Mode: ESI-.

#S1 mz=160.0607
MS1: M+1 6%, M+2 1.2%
Large (above 40% of base peak): 74.023 [C2H4NO2- glycinate]
Medium (10-40%): 70.029 [C3H4NO- (loss of C3H6O3)] 98.024 [C4H4NO2- (loss of C2H6O2)] 116.034 [C4H6NO3- (loss of C2H4O)] 160.061 [C6H10NO4- precursor]
Small (below 10%): 61.987 72.044 [C3H6NO- (loss of C3H4O3)] 98.060
Call: Level 2: C6H11NO4 | [M-H]- | CC(O)=NC(C(=O)O)C(C)O. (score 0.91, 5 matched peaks). Eluted at 438 s. CE 30.

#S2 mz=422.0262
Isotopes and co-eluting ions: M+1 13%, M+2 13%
Large (above 40% of base peak): 95.951 96.959 [HO4S- hydrogen sulfate] 422.026 [C11H20NO10S3- precursor]
Medium (10-40%): 74.990 [C2H3OS-] 358.028 [C10H16NO9S2- (loss of CH4OS)]
Small (below 10%): 79.956 195.032 [C6H11O5S-] 195.974 [C4H6NO4S2-] 259.013 407.003
Call: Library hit: Glucoiberin; C11H21NO10S3; [M-H]-; CS(=O)CCCC(=NOS(=O)(=O)O)SC1OC(CO)C(O)C(O)C1O. (Organooxygen compounds). Eluted at 455 s. CE 30.

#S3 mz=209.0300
Large (above 40% of base peak): 85.028 [C4H5O2- (loss of C2H4O6)] 87.008 [C3H3O3- (loss of C3H6O5)] 129.018 [C5H5O4- (loss of CH4O4)]
Medium (10-40%): 57.033 [C3H5O- (loss of C3H4O7)] 59.013 [C2H3O2- (loss of C4H6O6)] 71.013 [C3H3O2- (loss of C3H6O6)] 72.992 [C2HO3- (loss of C4H8O5)] 111.008 [C5H3O3- (loss of CH6O5)] 159.029
Small (below 10%): 73.028 83.012 [C4H3O2- (loss of C2H6O6)] 84.020 89.023 [C3H5O3- (loss of C3H4O5)] 97.028 [C5H5O2- (loss of CH4O6)] 99.008 [C4H3O3- (loss of C2H6O5)] 101.023 141.019
Call: Composition C6H9O8-; not identified further. Confidence 1.00. Eluted at 480 s. CE 30.

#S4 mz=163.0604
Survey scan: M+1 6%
Large (above 40% of base peak): 119.034 [C4H7O4- (loss of C2H4O)] 163.061 [C6H11O5- precursor]
Medium (10-40%): 87.044 [C4H7O2- (loss of C2H4O3)] 101.023 [C4H5O3- (loss of C2H6O2)]
Small (below 10%): 71.013 73.028 [C3H5O2- (loss of C3H6O3)] 99.008 [C4H3O3- (loss of C2H8O2)] 145.050 [C6H9O4- (loss of H2O)]
Call: Best ion formula, uncertain: C6H11O5-. Confidence 0.83. Eluted at 454 s. CE 30.

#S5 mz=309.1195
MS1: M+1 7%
Large (above 40% of base peak): 59.013 [C2H3O2-] 71.013 [C3H3O2-] 89.023 [C3H5O3-] 101.023 [C4H5O3-] 133.013 [C4H5O5- (loss of C8H16O4)] 309.120 [C12H21O9- precursor]
Medium (10-40%): 113.023 [C5H5O3- (loss of C7H16O6)] 115.003 [C4H3O4- (loss of C8H18O5)] 119.034 [C4H7O4- (loss of C8H14O5)] 174.969 290.983
Small (below 10%): 95.013 175.024 [C6H7O6- (loss of C6H14O3)] 227.921
Call: Likely formula C12H22O9 ([M-H]-, ion C12H21O9-). Confidence 0.93. Eluted at 466 s. CE 30.

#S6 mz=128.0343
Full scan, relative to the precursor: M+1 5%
Large (above 40% of base peak): 128.034 [C5H6NO3- precursor]
Small (below 10%): 68.001 80.961 82.028 [C4H4NO- (loss of CH2O2)]
Call: Composition C5H6NO3-; not identified further. Confidence 0.92. Eluted at 458 s. CE 30.

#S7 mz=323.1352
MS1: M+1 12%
Large (above 40% of base peak): 59.013 [C2H3O2-] 323.135 [C13H23O9- precursor]
Medium (10-40%): 71.013 [C3H3O2-] 89.023 [C3H5O3-] 101.023 [C4H5O3-] 113.023 [C5H5O3-] 119.034 [C4H7O4-]
Small (below 10%): 85.028 [C4H5O2-] 95.012 131.034 143.034 [C6H7O4- (loss of C7H16O5)] 149.044 161.045 179.056 [C6H11O6- (loss of C7H12O3)]
Call: Likely formula C13H24O9 ([M-H]-, ion C13H23O9-). Confidence 0.97. Eluted at 455 s. CE 30.

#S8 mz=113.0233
Large (above 40% of base peak): 85.028 [C4H5O2- (loss of CO)]
Medium (10-40%): 57.033 [C3H5O- (loss of C2O2)] 84.990
Small (below 10%): 54.960
Call: Composition C5H5O3-; not identified further. Possibly formed in the source. Confidence 0.92. Eluted at 456 s. CE 30.

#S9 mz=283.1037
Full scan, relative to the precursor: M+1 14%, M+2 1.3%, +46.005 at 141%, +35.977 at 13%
Large (above 40% of base peak): 59.013 [C2H3O2-] 71.013 [C3H3O2-] 89.023 [C3H5O3- (loss of C7H14O6)] 101.023 [C4H5O3- (loss of C6H14O6)] 113.023 [C5H5O3- (loss of C5H14O6)] 121.050 [C4H9O4- (loss of C6H10O5)] 283.104 [C10H19O9- precursor]
Medium (10-40%): 73.028 [C3H5O2-] 85.028 [C4H5O2- (loss of C6H14O7)] 119.034 [C4H7O4- (loss of C6H12O5)] 161.045 [C6H9O5- (loss of C4H10O4)] 179.055 [C6H11O6- (loss of C4H8O3)]
Small (below 10%): 83.013 [C4H3O2-] 87.008 [C3H3O3- (loss of C7H16O6)] 95.013 [C5H3O2- (loss of C5H16O7)] 99.007 [C4H3O3- (loss of C6H16O6)] 143.034 [C6H7O4- (loss of C4H12O5)] 159.029
Call: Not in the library, but it fragments like Trehalose (OCC1OC(OC2OC(CO)C(O)C(O)C2O)C(O)C(O)C1O) offset by -58.0055 = -C2H2O2. Likely C10H20O9, observed as [M-H]-. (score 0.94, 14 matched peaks). Eluted at 483 s. CE 30.

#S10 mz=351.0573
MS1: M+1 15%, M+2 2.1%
Large (above 40% of base peak): 175.024 [C6H7O6- (loss of C6H8O6)]
Medium (10-40%): 115.003 [C4H3O4-]
Small (below 10%): 59.013 71.013 [C3H3O2-] 87.008 [C3H3O3-]
Call: Composition C12H15O12-; not identified further. Likely class: Dihydrofurans. Confidence 1.00. Eluted at 459 s. CE 30.

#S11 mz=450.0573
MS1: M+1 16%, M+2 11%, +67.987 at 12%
Large (above 40% of base peak): 96.959 [HO4S- hydrogen sulfate] 450.058 [C13H24NO10S3- precursor]
Medium (10-40%): 74.990 [C2H3OS-] 79.956 95.951 192.033 [C6H10NO4S-] 386.059 [C12H20NO9S2- (loss of CH4OS)]
Small (below 10%): 259.013 435.034
Call: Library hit: (Methylsulfinyl)pentyl glucosinolate; C13H25NO10S3; [M-H]-; CS(=O)CCCCCC(=NOS(=O)(=O)O)SC1OC(CO)C(O)C(O)C1O. Compound class: Organic oxygen compounds / Organooxygen compounds. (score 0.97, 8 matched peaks). Eluted at 451 s. CE 30.

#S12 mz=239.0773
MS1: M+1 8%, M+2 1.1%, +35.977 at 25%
Large (above 40% of base peak): 59.013 [C2H3O2- (loss of C6H12O6)] 71.013 [C3H3O2- (loss of C5H12O6)] 89.023 [C3H5O3- (loss of C5H10O5)] 101.023 [C4H5O3- (loss of C4H10O5)]
Medium (10-40%): 113.023 [C5H5O3- (loss of C3H10O5)] 131.034 [C5H7O4- (loss of C3H8O4)] 149.045 [C5H9O5- (loss of C3H6O3)]
Small (below 10%): 73.028 83.012 85.028 119.034 [C4H7O4- (loss of C4H8O4)] 154.995
Call: Composition C8H15O8-; not identified further. Confidence 0.99. Eluted at 484 s. CE 30.
Possible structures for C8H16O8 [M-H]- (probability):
  2-(2,2-dihydroxyethoxy)-6-(hydroxymethyl)oxane-3,4,5-triol, OCC1OC(OCC(O)O)C(O)C(O)C1O (11%)
  glycero-galacto-Octulose, OCC(O)C1OC(O)(CO)C(O)C(O)C1O (6%)
  2-(1,2-dihydroxyethoxy)-6-(hydroxymethyl)oxane-3,4,5-triol, OCC(O)OC1OC(CO)C(O)C(O)C1O (5%)
  6-(1,2,3-trihydroxypropyl)oxane-2,3,4,5-tetrol, OCC(O)C(O)C1OC(O)C(O)C(O)C1O (4%)
  not listed (74%)

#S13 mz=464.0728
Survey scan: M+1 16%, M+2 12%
Large (above 40% of base peak): 96.959 [HO4S- hydrogen sulfate] 464.073 [C14H26NO10S3- precursor]
Medium (10-40%): 74.990 [C2H3OS-] 79.956 95.951 400.075 [C13H22NO9S2- (loss of CH4OS)]
Small (below 10%): 206.048
Call: (Methylsulfinyl)hexyl glucosinolate, C14H27NO10S3, [M-H]-, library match (level 2). SMILES C[S+]([O-])CCCCCCC(=NOS(=O)(=O)O)SC1OC(CO)C(O)C(O)C1O. (Organooxygen compounds). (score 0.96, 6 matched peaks). Eluted at 433 s. CE 30.

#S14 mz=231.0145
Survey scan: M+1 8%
Large (above 40% of base peak): 115.003 [C4H3O4- (loss of C4H4O4)]
Medium (10-40%): 71.013 [C3H3O2- (loss of C5H4O6)]
Call: Composition C8H7O8-; not identified further. Confidence 1.00. Eluted at 458 s. CE 30.

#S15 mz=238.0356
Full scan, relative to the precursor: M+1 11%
Large (above 40% of base peak): 122.024 [C6H4NO2- (loss of C4H4O4)]
Medium (10-40%): 71.013 [C3H3O2- (loss of C7H5NO4)]
Small (below 10%): 115.003 [C4H3O4- (loss of C6H5NO2)]
Call: Likely formula C10H9NO6 ([M-H]-, ion C10H8NO6-). Confidence 1.00. Eluted at 457 s. CE 30.

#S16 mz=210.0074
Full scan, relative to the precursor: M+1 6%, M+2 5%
Large (above 40% of base peak): 96.959 [HO4S- (loss of C5H7NO2)] 210.008 [C5H8NO6S- precursor]
Medium (10-40%): 86.032 130.022 130.050 [C5H8NO3- (loss of SO3)]
Small (below 10%): 59.013 85.028 [C4H5O2- (loss of CH3NO4S)] 87.008 [C3H3O3- (loss of C2H5NO3S)] 88.011 122.975 129.018 [C5H5O4- (loss of H3NO2S)] 160.032
Call: Likely formula C5H9NO6S ([M-H]-, ion C5H8NO6S-). Confidence 0.72. Eluted at 484 s. CE 30.

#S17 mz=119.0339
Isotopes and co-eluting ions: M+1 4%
Large (above 40% of base peak): 59.013 [C2H3O2- (loss of C2H4O2)] 71.013 [C3H3O2- (loss of CH4O2)]
Small (below 10%): 55.018 [C3H3O- (loss of CH2O2 + H2O)] 119.034 [C4H7O4- precursor]
Call: Composition C4H7O4-; not identified further. Confidence 0.92. Eluted at 456 s. CE 30.

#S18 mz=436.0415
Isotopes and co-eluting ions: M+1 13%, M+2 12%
Large (above 40% of base peak): 95.951 96.959 [HO4S- hydrogen sulfate] 436.042 [C12H22NO10S3- precursor]
Medium (10-40%): 74.990 [C2H3OS-] 79.956 178.017 [C5H8NO4S-] 372.043 [C11H18NO9S2- (loss of CH4OS)]
Small (below 10%): 259.013
Call: Neutral formula C12H23NO10S3 ([M-H]-); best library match Glucoraphanin, SMILES CS(=O)CCCCC(=NOS(=O)(=O)O)SC1OC(CO)C(O)C(O)C1O. Class: Organic oxygen compounds > Organooxygen compounds. Eluted at 457 s. CE 30.

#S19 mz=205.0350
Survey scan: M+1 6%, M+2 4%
Large (above 40% of base peak): 59.013 [C2H3O2- (loss of C5H6O5)]
Medium (10-40%): 103.002 [C3H3O4- (loss of C4H6O3)] 119.034 [C4H7O4- (loss of C3H2O3)]
Small (below 10%): 61.987
Call: Likely formula C7H10O7 ([M-H]-, ion C7H9O7-). Confidence 0.94. Eluted at 470 s. CE 30.

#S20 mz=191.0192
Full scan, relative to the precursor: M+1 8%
Large (above 40% of base peak): 57.033 [C3H5O- (loss of C3H2O6)] 59.013 [C2H3O2- (loss of C4H4O5)] 87.008 [C3H3O3- (loss of C3H4O4)] 111.008 [C5H3O3- (loss of CH4O4)]
Medium (10-40%): 71.013 [C3H3O2- (loss of C3H4O5)] 72.992 [C2HO3- (loss of C4H6O4)] 85.028 [C4H5O2- (loss of C2H2O5)] 99.008 [C4H3O3- (loss of C2H4O4)] 101.023 [C4H5O3- (loss of C2H2O4)] 129.018 [C5H5O4- (loss of CH2O3)] 147.029 [C5H7O5- (loss of CO2)] 191.019 [C6H7O7- precursor]
Small (below 10%): 73.028 75.007 [C2H3O3- (loss of C4H4O4)] 83.013 [C4H3O2- (loss of C2H4O5)] 89.023 [C3H5O3- (loss of C3H2O4)] 102.948 131.034
Call: Likely formula C6H8O7 ([M-H]-, ion C6H7O7-). Confidence 0.99. Eluted at 487 s. CE 30.
Possible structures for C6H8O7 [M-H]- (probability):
  Citric acid, O=C(O)CC(O)(CC(=O)O)C(=O)O (44%)
  Isocitric acid, O=C(O)CC(C(=O)O)C(O)C(=O)O (8%)
  2,3,4,5-tetrahydroxy-6-oxohex-2-enoic acid, O=CC(O)C(O)C(O)=C(O)C(=O)O (7%)
  not listed (41%)

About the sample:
Organism or sample type: Arabidopsis thaliana
Mass spectrometer: Thermo Q Exactive HF hybrid Orbitrap
Preparation in this study: Lyophilized tissue extracted with methanol/MTBE/water; lipids on CSH C18 positive mode, polar metabolites on BEH amide HILIC in positive and negative mode, Thermo Q Exactive HF.
Run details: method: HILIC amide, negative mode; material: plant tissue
Study: Arabidopsis Nit1 knockout metabolomics
